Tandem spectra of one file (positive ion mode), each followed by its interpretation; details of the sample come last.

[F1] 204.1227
60.0811:17[C3H10N+ protonated trimethylamine] 70.0653:5 85.0284:100[C4H5O2+ acylcarnitine marker] 100.0755:15 116.0705:5 144.1018:4[C7H14NO2+ loss of C2H4O2] 145.0493:13[C6H9O4+ (piece *CC(CC(=O)O)OC(C)=O)] 204.1228:32[precursor]
Best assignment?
Putatively Acetylcarnitine (C9H18NO4, [M]+): C[N+](C)(C)CC(CC(=O)O)OC(C)=O. Observed at 16 s.

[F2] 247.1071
61.0402:18 81.0339:4 84.0445:42[C4H6NO+ loss of C9H9NO2] 84.9596:5 91.0542:100[C7H7+ loss of C6H8N2O3] 104.1071:4 124.0869:5 129.0658:66[C5H9N2O2+ loss of C8H6O] 136.0756:23[C8H10NO+ loss of C5H5NO2] 163.0030:10 177.9673:9 195.9773:4 201.0066:9 205.9113:6 219.0169:9
Annotation?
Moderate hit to Antineoplaston A10, O=C1CCC(NC(=O)Cc2ccccc2)C(=O)N1; C13H14N2O3 as [M+H]+. The formula is firmer than the structure. Observed at 3 s.

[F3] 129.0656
83.0604:100[C4H7N2+ loss of CH2O2] 84.0444:4[C4H6NO+ loss of CH3NO] 84.0808:19 129.0657:34[precursor]
What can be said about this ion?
Composition C5H9N2O2+; not identified further. Likely class: Carboxylic acids and derivatives. Confidence 1.00. Observed at 17 s.
Ranked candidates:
- Glutamine, NC(=O)CCC(N)C(=O)O as [M+H-H2O]+, p=0.30
- 2-Amino-4-cyanobutanoic acid, N#CCCC(N)C(=O)O as [M+H]+, p=0.17
- 5-amino-3,4-dihydro-2H-pyrrole-2-carboxylic acid, NC1=NC(C(=O)O)CC1 as [M+H]+, p=0.06
- none of these, p=0.47

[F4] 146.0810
61.0110:13 84.0808:4[C5H10N+ loss of CH2O3] 86.0601:100[C4H8NO+ loss of C2H4O2] 87.0440:12[C4H7O2+ loss of C2H5NO] 100.0756:6 104.0705:4[C4H10NO2+ loss of C2H2O] 119.0161:8 146.0812:9[precursor]
Annotation?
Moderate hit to 4-acetamidobutanoate, C(C)(=O)NCCCC(=O)O; C6H11NO3 as [M+H]+. The formula is firmer than the structure. Belongs to Organic acids and derivatives / Carboxylic acids and derivatives. Observed at 23 s.

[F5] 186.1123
70.0654:11[C4H8N+ loss of C5H8O3] 82.0652:13[C5H8N+ loss of C4H8O3] 84.0445:8[C4H6NO+ loss of C5H10O2] 98.0600:10[C5H8NO+ loss of C4H8O2] 100.0756:12[C5H10NO+ loss of C4H6O2] 112.0757:6[C6H10NO+ loss of C3H6O2] 114.0661:5 116.0705:7[C5H10NO2+ loss of C4H6O] 121.0760:6 122.0579:5 125.1072:7 126.0219:7 126.0548:12[C6H8NO2+ loss of C3H8O] 126.0912:38[C7H12NO+ loss of C2H4O2] 128.0705:100[C6H10NO2+ loss of C3H6O] 138.0549:13[C7H8NO2+ loss of C2H8O] 140.0706:12[C7H10NO2+ loss of C2H6O] 140.1068:18[C8H14NO+ loss of CH2O2] 141.0479:22 143.1177:4 144.0654:11[C6H10NO3+ loss of C3H6] 149.0710:9 158.0812:8[C7H12NO3+ loss of C2H4] 167.0812:8 168.0651:6 168.1015:10[C9H14NO2+ loss of H2O] 169.0608:5 186.1118:31[precursor]
Identity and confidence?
Composition C9H16NO3+; not identified further. Likely class: Carboxylic acids and derivatives. Confidence 1.00. Observed at 21 s.

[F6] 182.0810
91.0541:8[C7H7+ loss of C2H5NO3] 119.0490:25[C8H7O+ loss of CH5NO2] 123.0439:41[C7H7O2+ loss of C2H5NO] 136.0756:100[C8H10NO+ loss of CH2O2] 137.0791:5 147.0439:20[C9H7O2+ loss of H2O + NH3] 165.0546:38[C9H9O3+ loss of NH3] 182.0802:5[precursor]
Best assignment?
Level 2: Tyrosine | C9H11NO3 | [M+H]+ | NC(Cc1ccc(O)cc1)C(=O)O. Observed at 20 s.

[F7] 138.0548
55.0547:13[C4H7+ loss of C3HNO2] 55.9348:29 56.9652:21 65.0389:13[C5H5+ loss of C2H3NO2] 67.0545:44[C5H7+ loss of C2HNO2] 68.0497:10[C4H6N+ loss of C3H2O2] 79.0543:16[C6H7+ loss of CHNO2] 81.0699:17 82.0652:66[C5H8N+ loss of C2O2] 83.0492:66[C5H7O+ loss of C2HNO] 91.0540:17 92.0493:14[C6H6N+ loss of CH2O2] 93.0696:22 95.0491:69[C6H7O+ loss of HNCO] 96.0444:18[C5H6NO+ loss of C2H2O] 97.0647:11 109.0647:11 109.0761:11 110.0600:100[C6H8NO+ loss of CO] 111.0553:17 114.9711:15 120.0444:22[C7H6NO+ loss of H2O] 121.0288:15[C7H5O2+ loss of NH3] 121.0396:56 121.0648:14 122.0599:35 128.9507:40 138.0548:63[precursor]
Which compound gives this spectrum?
Composition C7H8NO2+; not identified further. Confidence 0.98. Observed at 5 s.

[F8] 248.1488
60.0812:13[C3H10N+ loss of C8H12O5] 84.0808:5[C5H10N+ loss of C6H12O5] 85.0284:100[C4H5O2+ loss of C7H17NO3] 87.0441:5[C4H7O2+ loss of C7H15NO3] 103.0389:17[C4H7O3+ loss of C7H15NO2] 144.1019:4[C7H14NO2+ loss of C4H8O3] 147.0249:5 189.0755:15[C8H13O5+ loss of C3H9N] 203.0483:5 248.1489:60[precursor]
What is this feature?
acylcarnitine; CAR 4:0;O; C11H21NO5; [M+H]+. Observed at 21 s.

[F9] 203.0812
60.0812:7 70.0654:24 71.0606:11[C3H7N2+ loss of C8H4O2] 84.0808:10 85.0284:39[C4H5O2+ loss of C7H6N2] 88.0869:13 98.0599:10[C5H8NO+ loss of C6H3NO] 98.0963:5 100.0756:34 115.0864:5 116.0705:24 130.0650:17[C9H8N+ loss of C2H3NO2] 130.0861:4 143.1178:6 144.0654:27 145.0494:6 157.0760:100[C10H9N2+ loss of CH2O2] 158.0797:6 158.1288:10 172.1082:6 185.0707:5[C11H9N2O+ loss of H2O] 203.0813:83[precursor]
What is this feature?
Composition C11H11N2O2+; not identified further. Confidence 0.99. Observed at 24 s.

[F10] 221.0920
84.0444:6[C4H6NO+ loss of C7H7NO2] 85.0285:10[C4H5O2+ loss of C7H8N2O] 88.0393:22[C3H6NO2+ loss of C8H7NO] 130.0502:14[C5H8NO3+ loss of C6H5N] 130.0650:42[C9H8N+ loss of C2H5NO3] 132.0443:18[C8H6NO+ loss of C3H7NO2] 145.0495:36 157.0760:57[C10H9N2+ loss of CH2O2 + H2O] 158.0601:69[C10H8NO+ loss of CH5NO2] 175.0866:100[C10H11N2O+ loss of CH2O2] 176.0897:4 203.0813:42[C11H11N2O2+ loss of H2O] 205.0529:8 221.0922:10[precursor]
What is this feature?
C11H13N2O3+; most likely C11H12N2O3 as [M+H]+. No structure assigned. Confidence 0.92. Observed at 23 s.
Ranked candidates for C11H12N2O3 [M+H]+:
- Oxindolylalanine, NC(CC1C(=O)Nc2ccccc21)C(=O)O, p=0.60
- O=C(O)C1CC2c3ccccc3NOC2N1, p=0.04
- 2-(3-amino-2-oxo-3,4-dihydro-1H-quinolin-4-yl)acetic acid, NC1C(=O)Nc2ccccc2C1CC(=O)O, p=0.04
- O=C(O)C1CC2(O)c3ccccc3NC2N1, p=0.03
- none of these, p=0.29

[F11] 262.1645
60.0812:12[C3H10N+] 85.0284:100[C4H5O2+ loss of C8H19NO3] 114.0661:10 144.1018:4[C7H14NO2+ loss of C5H10O3] 145.0495:17[C6H9O4+ loss of C6H15NO] 262.1649:52[precursor]
Best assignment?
acylcarnitine; CAR 5:0;O; C12H23NO5; [M+H]+. Observed at 23 s.

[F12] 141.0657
55.0183:3[C3H3O+ loss of C3H6N2O] 55.0547:3[C4H7+ loss of C2H2N2O2] 56.0499:4[C3H6N+ loss of C3H3NO2] 68.0497:6[C4H6N+ loss of C2H3NO2] 69.0338:3[C4H5O+ loss of C2H4N2O] 70.0654:15[C4H8N+ loss of C2HNO2] 81.0448:3[C4H5N2+ loss of C2H4O2] 82.0288:6[C4H4NO+ loss of C2H5NO] 95.0603:45[C5H7N2+ loss of CH2O2] 96.0443:8[C5H6NO+ loss of CH3NO] 96.0685:4 96.0807:23 97.0760:2[C5H9N2+ loss of CO2] 98.0236:5[C4H4NO2+ loss of C2H5N] 98.0600:12[C5H8NO+ loss of HNCO] 100.0755:3 112.0392:3[C5H6NO2+ loss of CH3N] 112.0869:6 114.0661:4 122.0428:2 123.0552:12[C6H7N2O+ loss of H2O] 123.0702:2 123.0914:7 124.0393:2[C6H6NO2+ loss of NH3] 124.0756:14 125.0471:7[C6H7NO2+•] 141.0656:100[precursor]
Annotation?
C6H9N2O2+; most likely C6H8N2O2 as [M+H]+. No structure assigned. Confidence 0.93. Observed at 24 s.

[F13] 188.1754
58.0655:8[C3H8N+ loss of C6H14N2O] 60.0811:27 72.0810:91[C4H10N+ loss of C5H12N2O] 76.0758:6 84.0808:100[C5H10N+ loss of C4H12N2O] 100.0755:75[C5H10NO+ loss of C4H12N2] 112.1120:8[C7H14N+ loss of C2H8N2O] 114.0912:26[C6H12NO+ loss of C3H10N2] 117.1021:12[C5H13N2O+ loss of C4H9N] 119.0300:14 126.0912:14 129.1021:24[C6H13N2O+ loss of C3H9N] 130.0498:8 130.0861:64 131.1177:5[C6H15N2O+ loss of C3H7N] 137.0405:10 147.0249:54 161.0519:11 165.0356:14 171.1490:62[C9H19N2O+ loss of NH3] 179.0623:6 188.1756:64[precursor]
Annotation?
Level 3: C9H21N3O | [M+H]+ | N1-Acetylspermidine or isomer | CC(=O)NCCCNCCCCN. Observed at 16 s.

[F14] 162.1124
60.0812:21[C3H10N+ loss of C4H6O3] 85.0284:7[C4H5O2+ loss of C3H11NO] 102.0912:7[C5H12NO+ loss of C2H4O2] 103.0389:29[C4H7O3+ loss of C3H9N] 162.1124:100[precursor]
Best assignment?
Composition C7H16NO3+; not identified further. Confidence 1.00. Observed at 15 s.

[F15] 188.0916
72.0446:14[C3H6NO+ loss of C5H8O3] 81.0336:39[C5H5O+ loss of C3H9NO3] 84.0444:22[C4H6NO+ loss of C4H8O3] 86.0601:17[C4H8NO+ loss of C4H6O3] 90.9475:15 95.0490:19[C6H7O+ loss of C2H7NO3] 95.0857:14[C7H11+ loss of CH3NO4] 96.0444:14[C5H6NO+ loss of C3H8O3] 98.0600:17[C5H8NO+ loss of C3H6O3] 100.0756:31[C5H10NO+ loss of C3H4O3] 109.1011:9 111.0438:14[C6H7O2+ loss of C2H7NO2] 114.0550:100[C5H8NO2+ loss of C3H6O2] 119.0300:13 123.0802:18 123.9452:14 127.0391:14[C6H7O3+ loss of C2H7NO] 128.0705:47[C6H10NO2+ loss of C2H4O2] 129.0544:22[C6H9O3+ loss of C2H5NO] 142.0866:27[C7H12NO2+ loss of CH2O2] 142.1227:15 145.1338:17 146.0812:51[C6H12NO3+ loss of C2H2O] 147.0248:43 163.9404:9 170.0810:27[C8H12NO3+ loss of H2O] 170.1177:14 188.0919:82[precursor]
What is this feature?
C8H14NO4+; most likely C8H13NO4 as [M+H]+. No structure assigned. Confidence 0.80. Observed at 6 s.

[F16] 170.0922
83.0604:6[C4H7N2+ loss of C3H5NO2] 96.0681:38 97.0760:13[C5H9N2+ loss of C2H3NO2] 109.0759:65[C6H9N2+ loss of CH3NO2] 124.0868:75[C6H10N3+ loss of CH2O2] 125.0708:6[C6H9N2O+ loss of CH3NO] 126.1024:25[C6H12N3+ loss of CO2] 170.0923:100[precursor]
What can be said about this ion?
C7H11N3O2, seen as [M+H]+. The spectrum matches 3-methylhistidine, Cn1cncc1CC(N)C(=O)O (MSI level 2). The spectrum does not separate it from 1-Methyl-L-histidine (Cn1cnc(CC(N)C(=O)O)c1). Observed at 14 s.

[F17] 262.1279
60.0812:19[C3H10N+] 85.0284:100[C4H5O2+ loss of C7H15NO4] 101.0232:5[C4H5O3+ loss of C7H15NO3] 103.0388:8[C4H7O3+ loss of C7H13NO3] 114.0661:11 132.0654:4[C5H10NO3+ loss of C6H10O3] 136.0756:6[C8H10NO+ loss of C3H10O5] 144.1019:6[C7H14NO2+ loss of C4H6O4] 203.0548:8[C8H11O6+ loss of C3H9N] 216.0325:4 262.1280:60[precursor]
Annotation?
Fragments are those of a acylcarnitine. Mass fits CAR 4:1;O2, C11H19NO6, as [M+H]+. Observed at 20 s.

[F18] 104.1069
57.0339:1[C3H5O+ loss of C2H9N] 58.0655:10[C3H8N+ dimethyliminium] 60.0812:19[C3H10N+ protonated trimethylamine] 62.0604:2[C2H8NO+ loss of C3H6] 86.0600:2 104.1069:100[precursor]
Which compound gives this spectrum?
Best structure, with high confidence: Choline, C[N+](C)(C)CCO (C5H14NO, [M]+). Likely class: Organonitrogen compounds. Confidence 0.92. Observed at 18 s.
Ranked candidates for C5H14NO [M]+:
- Choline, C[N+](C)(C)CCO, p=0.92
- none of these, p=0.08

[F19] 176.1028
60.0560:12 70.0653:17[C4H8N+ loss of C2H6N2O3] 71.0493:33[C4H7O+ loss of C2H7N3O2] 84.0444:6[C4H6NO+ loss of C2H8N2O2] 84.0808:26[C5H10N+ loss of CH4N2O3] 87.0552:3[C3H7N2O+ loss of C3H7NO2] 88.0393:17[C3H6NO2+ loss of C3H8N2O] 88.0757:4[C4H10NO+ loss of C2H4N2O2] 98.0599:6[C5H8NO+ loss of CH6N2O2] 99.0440:3[C5H7O2+ loss of CH7N3O] 112.0756:8 114.0548:11[C5H8NO2+ loss of CH6N2O] 115.0581:5 116.0341:3[C4H6NO3+ loss of C2H8N2] 116.0704:17[C5H10NO2+ loss of CH4N2O] 117.0545:17[C5H9O3+ loss of CH5N3] 130.0499:8[C5H8NO3+ loss of CH6N2] 130.0861:20 130.0971:69[C5H12N3O+ loss of CH2O2] 130.1225:12 133.0605:3[C4H9N2O3+ loss of C2H5N] 134.0446:7 134.0809:13[C5H12NO3+ loss of CH2N2] 157.0605:4 158.0450:4 158.0807:3 159.0758:3[C6H11N2O3+ loss of NH3] 176.1030:100[precursor]
Which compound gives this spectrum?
C6H14N3O3+; most likely C6H13N3O3 as [M+H]+. No structure assigned. Confidence 0.98. Observed at 20 s.
Ranked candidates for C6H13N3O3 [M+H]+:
- 5-Guanidino-2-hydroxypentanoic acid, N=C(N)NCCCC(O)C(=O)O, p=0.35
- none of these, p=0.65

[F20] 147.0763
60.0560:4 61.0110:4 82.0652:7 84.0444:48[C4H6NO+ loss of CH5NO2] 84.0808:63 86.0601:100[C4H8NO+ loss of CH3NO2] 87.0440:24[C4H7O2+ loss of CH4N2O] 100.0756:36 100.1120:7 101.0709:5[C4H9N2O+ loss of CH2O2] 104.0705:57[C4H10NO2+ loss of HNCO] 105.0740:4 119.0491:4 128.0705:7 130.0498:32[C5H8NO3+ loss of NH3] 130.0861:9
What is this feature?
C5H11N2O3+; most likely C5H10N2O3 as [M+H]+. No structure assigned. Confidence 0.95. Observed at 21 s.
Ranked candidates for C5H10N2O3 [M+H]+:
- Glutamine, NC(=O)CCC(N)C(=O)O, p=0.07
- 4-Ureido-butyric acid, NC(=O)NCCCC(=O)O, p=0.07
- none of these, p=0.86

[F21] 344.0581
70.0654:6[C4H8N+] 110.0711:4 112.0506:13 114.0662:20 121.0646:8[C8H9O+] 124.0370:7[C4H7NNaO2+] 136.0477:5 136.0751:5[C8H10NO+] 152.0317:63[C5H7NNaO3+ loss of C6H8O7] 156.0764:6 167.0314:85[C6H8NaO4+ loss of C5H7NO6] 168.0348:9 169.0587:4 170.0423:94[C5H9NNaO4+ loss of C6H6O6] 170.0921:4 180.0748:5 182.0796:4[C7H13NNaO3+ loss of C4H2O7] 186.0554:4 187.0362:9[C9H8NaO3+ loss of C2H7NO7] 187.0572:15[C6H12NaO5+ loss of C5H3NO5] 197.0055:4[C6H6NaO6+ loss of C5H9NO4] 198.0730:4[C7H13NNaO4+ loss of C4H2O6] 199.0213:10[C6H8NaO6+ loss of C5H7NO4] 204.0631:39[C9H11NNaO3+ loss of C2H4O7] 215.0161:68[C6H8NaO7+ loss of C5H7NO3] 284.0179:33 326.1205:5 344.0584:100[precursor]
What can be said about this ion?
C11H15NNaO10+; most likely C11H15NO10 as [M+Na]+. No structure assigned. Likely class: Carboxylic acids and derivatives. Confidence 0.99. Observed at 22 s.

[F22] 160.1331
55.0547:11[C4H7+ loss of C4H11NO2] 60.0812:31[C3H10N+ loss of C5H8O2] 83.0492:8[C5H7O+ loss of C3H11NO] 100.0757:3[C5H10NO+ loss of C3H8O] 101.0597:46[C5H9O2+ loss of C3H9N] 116.0470:3 160.1332:100[precursor]
Annotation?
Composition C8H18NO2+; not identified further. Confidence 1.00. Observed at 18 s.

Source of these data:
Species: Homo sapiens
Instrument: Q Exactive
Preparation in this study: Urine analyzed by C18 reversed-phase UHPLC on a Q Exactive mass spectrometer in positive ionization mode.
Method: C18 RP-UHPLC positive mode, Q Exactive
Material: urine
Clinical group: healthy
Study: SEED Grants - - Urine
